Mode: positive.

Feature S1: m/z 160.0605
55.935/6%|56.050/30% C3H6N+|57.034/53% C3H5O+|57.071/4% C4H9+|58.029/42% C2H4NO+|58.066/12% C3H8N+|68.050/24% C4H6N+|69.034/27% C4H5O+|72.938/20%|84.045/53% C4H6NO+|86.060/26% C4H8NO+|87.045/5% C4H7O2+|90.948/13%|96.045/38% C5H6NO+|112.026/5%|113.964/6%|113.984/4%|114.055/31% C5H8NO2+|115.039/9% C5H7O3+|132.045/11%|132.065/86% C5H10NO3+|138.040/4%|142.050/8% C6H8NO3+|160.061/100% C6H10NO4+ precursor
Annotation: The ion is C6H10NO4+. It comes off at 0.4 min.
Possible structures for C6H11NO5 [M+H-H2O]+ (probability): 0.08 3-amino-4,5-dihydroxy-6-(hydroxymethyl)oxan-2-one, NC1C(=O)OC(CO)C(O)C1O; 0.03 2-amino-2-[(3R,4S)-3,4-dihydroxyoxolan-2-yl]acetic acid, NC(C(=O)O)C1OCC(O)C1O; 0.89 other

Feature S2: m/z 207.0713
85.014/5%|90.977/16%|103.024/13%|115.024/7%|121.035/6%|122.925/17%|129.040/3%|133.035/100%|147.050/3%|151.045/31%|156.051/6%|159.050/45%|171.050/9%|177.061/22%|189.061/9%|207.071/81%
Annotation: No annotation. It comes off at 0.9 min.

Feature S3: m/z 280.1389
56.050/12% C3H6N+|74.061/54% C3H8NO+|75.045/9% C3H7O2+|83.050/4% C5H7O+|84.045/8% C4H6NO+|85.029/18% C4H5O2+|85.065/16% C5H9O+|87.044/21% C4H7O2+|99.044/4% C5H7O2+|102.055/38% C4H8NO2+|111.044/4% C6H7O2+|120.066/100% C4H10NO3+|122.060/4%|130.050/3%|140.071/5% C7H10NO2+|143.070/4% C7H11O3+|186.076/8% C8H12NO4+|212.092/4%|219.000/4%|230.102/5% C10H16NO5+
Annotation: C11H22NO7+; most likely C11H21NO7 as [M+H]+. No structure assigned. It comes off at 1.0 min.

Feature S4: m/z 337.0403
82.945/25%|164.930/4%|180.904/8%|189.987/8%|207.998/100% C5H8KNNaO4+|220.058/14% C9H11NNaO4+|277.090/38%|337.039/38% C10H15KN2NaO7+ precursor
Annotation: The ion is C10H15KN2NaO7+. Another ion of the same compound would help confirm this. It comes off at 1.0 min.

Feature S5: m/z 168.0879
84.045/11% C4H6NO+|94.040/22% C4H4N3+|98.059/3%|99.056/3%|136.062/100% C5H6N5+|141.077/13% C5H9N4O+|153.064/4%|168.088/99% C6H10N5O+ precursor
Annotation: C6H10N5O+; most likely C6H9N5O as [M+H]+. No structure assigned. It comes off at 1.0 min.
Possible structures for C6H9N5O [M+H]+ (probability): 0.23 6-methoxy-5,7-dihydro-4H-purin-2-amine, COC1=NC(N)=NC2N=CNC12; 0.07 4-methoxy-8-methylidene-1H-1,3,5,7-tetrazocin-2-amine, C=C1N=CN=C(OC)N=C(N)N1; 0.03 6-methoxy-1,4-dihydropyrrolo[2,3-d]imidazole-2,5-diamine, COc1c(N)[nH]c2nc(N)[nH]c12; 0.67 other

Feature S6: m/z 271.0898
124.037/11% C4H7NNaO2+|142.047/100% C4H9NNaO3+|152.032/44% C5H7NNaO3+|209.053/12% C7H10N2NaO4+|253.078/4%|271.090/25% C9H16N2NaO6+ precursor
Annotation: C9H16N2NaO6+; most likely C9H16N2O6 as [M+Na]+. No structure assigned. Likely class: Carboxylic acids and derivatives. It comes off at 1.0 min.
Possible structures for C9H16N2O6 [M+Na]+ (probability): 0.18 gamma-glutamylthreonine, CC(O)C(NC(=O)CCC(N)C(=O)O)C(=O)O; 0.04 Glu-Thr, CC(O)C(NC(=O)C(N)CCC(=O)O)C(=O)O; 0.78 other

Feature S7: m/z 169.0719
84.045/4% C4H6NO+|99.056/36% C4H7N2O+|100.076/17%|110.035/13% C4H4N3O+|126.066/100% C5H8N3O+|127.050/7% C5H7N2O2+|137.066/4%|140.045/27% C5H6N3O2+|142.061/8% C5H8N3O2+|152.045/26% C6H6N3O2+|169.072/81% C6H9N4O2+ precursor
Annotation: The ion is C6H9N4O2+. It comes off at 1.0 min.

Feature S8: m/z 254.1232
61.029/10% C2H5O2+|69.034/17% C4H5O+|85.029/100% C4H5O2+|85.981/5%|91.039/13% C3H7O3+|97.029/23% C5H5O2+|99.044/10% C5H7O2+|109.029/7% C6H5O2+|127.039/23% C6H7O3+|138.070/6%|141.103/5%|145.050/43% C6H9O4+|153.055/8% C8H9O3+|181.072/15% C6H13O6+|187.989/6%|209.066/26% C7H13O7+|222.185/7%
Annotation: C9H20NO7+; most likely C9H16O7 as [M+NH4]+. No structure assigned. It comes off at 1.0 min.
Possible structures for C9H16O7 [M+NH4]+ (probability): 0.08 2-(hydroxymethyl)-6-(oxiran-2-ylmethoxy)oxane-3,4,5-triol, OCC1OC(OCC2CO2)C(O)C(O)C1O; 0.06 CC(=O)COC1OC(CO)C(O)C(O)C1O; 0.04 OCC1OC(OC2COC2)C(O)C(O)C1O (in silico); 0.82 other

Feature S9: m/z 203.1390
72.045/5% C3H6NO+|84.081/3%|100.076/100% C5H10NO+|116.071/5% C5H10NO2+|126.092/10% C7H12NO+|143.118/4% C7H15N2O+|171.055/11%|203.139/21% C9H19N2O3+ precursor
Annotation: The ion is C9H19N2O3+. It comes off at 1.0 min.

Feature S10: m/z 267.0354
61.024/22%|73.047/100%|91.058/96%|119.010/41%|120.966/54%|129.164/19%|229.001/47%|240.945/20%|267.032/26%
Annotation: Unknown. It comes off at 1.1 min.

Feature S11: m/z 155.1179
70.066/2% C4H8N+|71.050/17% C4H7O+|80.946/2%|84.045/3% C4H6NO+|85.076/52% C4H9N2+|86.060/25% C4H8NO+|109.065/2%|114.030/2%|116.966/2%|137.060/2%|137.071/3%|155.118/100% C8H15N2O+ precursor
Annotation: The ion is C8H15N2O+. It comes off at 1.1 min.
Possible structures for C8H14N2O [M+H]+ (probability): 0.12 CCCC(=O)NC(=N)C1CC1 (in silico); 0.07 N-(3-cyanopropyl)butanamide, CCCC(=O)NCCCC#N; 0.03 CC(C)C(=O)NC(=N)C1CC1 (in silico); 0.78 other

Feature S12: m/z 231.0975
56.050/32% C3H6N+|60.045/9% C2H6NO+|60.081/18% C3H10N+|70.066/24% C4H8N+|74.060/13% C3H8NO+|84.045/31% C4H6NO+|84.081/50% C5H10N+|86.035/24%|86.097/8% C5H12N+|88.039/27% C3H6NO2+|90.055/49% C3H8NO2+|98.035/25%|102.055/87% C4H8NO2+|114.030/22%|116.071/64% C5H10NO2+|117.065/8% C4H9N2O2+|124.076/11% C7H10NO+|125.045/8% C3H9O5+|126.092/27% C7H12NO+|130.050/13% C5H8NO3+|130.086/51% C6H12NO2+|139.086/10%|141.066/21% C6H9N2O2+|142.024/20%|153.041/13%|167.082/10% C8H11N2O2+|168.066/30% C8H10NO3+|171.076/22% C7H11N2O3+|172.096/15%|185.092/100% C8H13N2O3+|196.060/47% C9H10NO4+|213.062/12%|213.086/9%|214.071/17% C9H12NO5+|224.207/9%|231.098/60% C9H15N2O5+ precursor
Annotation: The ion is C9H15N2O5+. It comes off at 1.1 min.

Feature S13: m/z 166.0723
56.050/4% C3H6N+|74.024/14%|74.061/1%|75.027/3%|81.045/1% C4H5N2+|96.056/7% C4H6N3+|102.055/3%|104.099/1%|107.024/5% C5H3N2O+|118.087/7%|121.051/4% C5H5N4+|124.051/7% C5H6N3O+|125.035/9%|137.046/2% C5H5N4O+|138.077/3% C5H8N5+|139.061/1%|148.062/5% C6H6N5+|149.046/24% C6H5N4O+|166.072/100% C6H8N5O+ precursor
Annotation: C6H8N5O+; most likely C6H7N5O as [M+H]+. No structure assigned. It comes off at 1.1 min.

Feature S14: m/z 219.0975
84.045/100% C4H6NO+|90.055/95% C3H8NO2+|102.055/5% C4H8NO2+|128.071/5% C6H10NO2+|130.050/41% C5H8NO3+|156.066/52% C7H10NO3+|201.087/5% C8H13N2O4+|202.071/18% C8H12NO5+|203.144/5%|219.098/7% C8H15N2O5+ precursor
Annotation: C8H15N2O5+; most likely C8H14N2O5 as [M+H]+. No structure assigned. It comes off at 1.1 min.
Possible structures for C8H14N2O5 [M+H]+ (probability): 0.33 CC(NC(=O)CCC(N)C(=O)O)C(=O)O; 0.67 other

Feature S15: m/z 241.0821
84.045/100% C4H6NO+|102.055/3%|130.050/34% C5H8NO3+|152.032/4%|241.081/11% C10H13N2O5+ precursor
Annotation: The ion is C10H13N2O5+. It comes off at 1.1 min.

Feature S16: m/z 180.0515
108.020/1% C4H2N3O+|110.035/3% C4H4N3O+|125.046/2% C4H5N4O+|135.030/3% C5H3N4O+|137.046/4%|152.057/3% C5H6N5O+|153.041/3% C5H5N4O2+|163.025/12%|180.051/100% C6H6N5O2+ precursor
Annotation: [M+H]+ of Xanthopterin (C6H5N5O2); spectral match. n1cc(=O)[nH]c2c(O)nc(=N)[nH]c12. It comes off at 1.2 min.

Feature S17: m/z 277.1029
60.045/15% C2H6NO+|74.024/9% C2H4NO2+|84.045/100% C4H6NO+|84.081/4% C5H10N+|85.065/5% C5H9O+|88.040/86% C3H6NO2+|102.055/21% C4H8NO2+|102.092/10% C5H12NO+|106.050/61% C3H8NO3+|126.055/6% C6H8NO2+|130.050/64% C5H8NO3+|130.086/6% C6H12NO2+|131.034/10% C5H7O4+|148.060/63% C5H10NO4+|148.097/12% C6H14NO3+|154.050/9% C7H8NO3+|171.076/7% C7H11N2O3+|172.060/17% C7H10NO4+|200.055/3%|214.071/12% C9H12NO5+|217.082/5% C8H13N2O5+|218.066/5% C8H12NO6+|260.077/7% C10H14NO7+
Annotation: C10H17N2O7+; most likely C10H16N2O7 as [M+H]+. No structure assigned. Likely class: Carboxylic acids and derivatives. It comes off at 1.2 min.
Possible structures for C10H16N2O7 [M+H]+ (probability): 0.17 CC(=O)OCC(NC(=O)CCC(N)C(=O)O)C(=O)O (in silico); 0.83 other

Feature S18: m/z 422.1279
70.066/17% C4H8N+|165.064/4%|187.108/4% C8H15N2O3+|216.049/10%|222.098/12%|260.043/3%|260.075/100%|422.128/98% C15H21N5NaO8+ precursor
Annotation: C15H21N5NaO8+; most likely C15H21N5O8 as [M+Na]+. No structure assigned. Another ion of the same compound would help confirm this. It comes off at 1.2 min.

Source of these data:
Source: Synechococcus elongatus
Instrument: Q Exactive HF
Preparation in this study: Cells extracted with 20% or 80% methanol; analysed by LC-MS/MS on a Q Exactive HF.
Genotype: cutA knockout
Extract: 80% methanol
Strain: PCC 7942
Title: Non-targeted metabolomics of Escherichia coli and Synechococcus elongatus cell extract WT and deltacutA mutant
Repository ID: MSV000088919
